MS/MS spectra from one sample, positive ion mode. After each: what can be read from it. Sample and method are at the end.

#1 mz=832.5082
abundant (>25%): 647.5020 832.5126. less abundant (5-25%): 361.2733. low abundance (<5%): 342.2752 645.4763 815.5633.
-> Lipid: PS 40:8 (C46H74NO10P, [M+H]+). RT = 5.2 min.
Annotated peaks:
- 361.2733 = C23H37O3+
- 832.5126 = C46H75NO10P+ (precursor)

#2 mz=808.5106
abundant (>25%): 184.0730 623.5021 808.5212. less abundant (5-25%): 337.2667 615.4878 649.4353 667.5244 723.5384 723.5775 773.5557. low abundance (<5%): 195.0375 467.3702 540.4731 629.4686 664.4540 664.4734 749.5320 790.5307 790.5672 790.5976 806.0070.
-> phosphatidylserine; PS 38:6; C44H74NO10P; [M+H]+. RT = 5.3 min.
Annotated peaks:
- 615.4878 = C39H68O3P+
- 629.4686 = C39H66O4P+
- 664.4734 = C38H67NO6P+
- 667.5244 = C43H72O3P+
- 808.5212 = C44H75NO10P+ (precursor)

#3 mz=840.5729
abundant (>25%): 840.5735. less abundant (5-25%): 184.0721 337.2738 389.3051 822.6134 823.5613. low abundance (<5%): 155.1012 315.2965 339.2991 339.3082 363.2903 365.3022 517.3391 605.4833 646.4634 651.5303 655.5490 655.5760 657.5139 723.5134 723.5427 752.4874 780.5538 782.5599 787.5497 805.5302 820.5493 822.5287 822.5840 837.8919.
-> Composition C46H83NO10P+; not identified further. Confidence 0.95. RT = 5.3 min.
Annotated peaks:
- 337.2738 = C21H37O3+
- 363.2903 = C23H39O3+
- 389.3051 = C25H41O3+
- 655.5490 = C39H75O7+
- 723.5134 = C45H72O5P+
- 752.4874 = C41H71NO9P+
- 780.5538 = C44H79NO8P+
- 787.5497 = C43H80O10P+
- 840.5735 = C46H83NO10P+ (precursor)

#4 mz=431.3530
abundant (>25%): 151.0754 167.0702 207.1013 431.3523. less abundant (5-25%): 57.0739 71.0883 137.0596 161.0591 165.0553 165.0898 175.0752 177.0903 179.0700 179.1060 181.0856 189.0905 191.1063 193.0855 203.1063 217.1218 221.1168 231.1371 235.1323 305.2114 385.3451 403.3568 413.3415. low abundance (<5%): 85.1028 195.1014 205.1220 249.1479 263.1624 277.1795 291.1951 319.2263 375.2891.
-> Composition C28H47O3+; not identified further. Confidence 0.99. RT = 5.4 min.
Annotated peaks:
- 137.0596 = C8H9O2+
- 151.0754 = C9H11O2+
- 161.0591 = C10H9O2+
- 165.0553 = C9H9O3+
- 167.0702 = C9H11O3+
- 175.0752 = C11H11O2+
- 177.0903 = C11H13O2+
- 179.0700 = C10H11O3+
- 179.1060 = C11H15O2+
- 181.0856 = C10H13O3+
- 189.0905 = C12H13O2+
- 191.1063 = C12H15O2+
- 193.0855 = C11H13O3+
- 195.1014 = C11H15O3+
- 203.1063 = C13H15O2+
- 207.1013 = C12H15O3+
- 217.1218 = C14H17O2+
- 221.1168 = C13H17O3+
- 231.1371 = C15H19O2+
- 235.1323 = C14H19O3+
- 249.1479 = C15H21O3+
- 277.1795 = C17H25O3+
- 291.1951 = C18H27O3+
- 305.2114 = C19H29O3+
- 375.2891 = C24H39O3+
- 385.3451 = C27H45O+
- 403.3568 = C27H47O2+
- 413.3415 = C28H45O2+
- 431.3523 = C28H47O3+ (precursor)

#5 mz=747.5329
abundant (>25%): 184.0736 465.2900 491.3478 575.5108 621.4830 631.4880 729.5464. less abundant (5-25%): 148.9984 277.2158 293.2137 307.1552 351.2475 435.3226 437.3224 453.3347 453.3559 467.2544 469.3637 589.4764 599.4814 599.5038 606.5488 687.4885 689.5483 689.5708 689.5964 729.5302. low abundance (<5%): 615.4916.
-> No confident match or formula. RT = 5.5 min

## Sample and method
Organism listed for the study: Homo sapiens/Rattus norvegicus
Study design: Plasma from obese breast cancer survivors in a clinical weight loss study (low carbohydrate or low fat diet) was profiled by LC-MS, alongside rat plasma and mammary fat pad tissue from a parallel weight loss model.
Sample: method: QTOF positive mode
Project: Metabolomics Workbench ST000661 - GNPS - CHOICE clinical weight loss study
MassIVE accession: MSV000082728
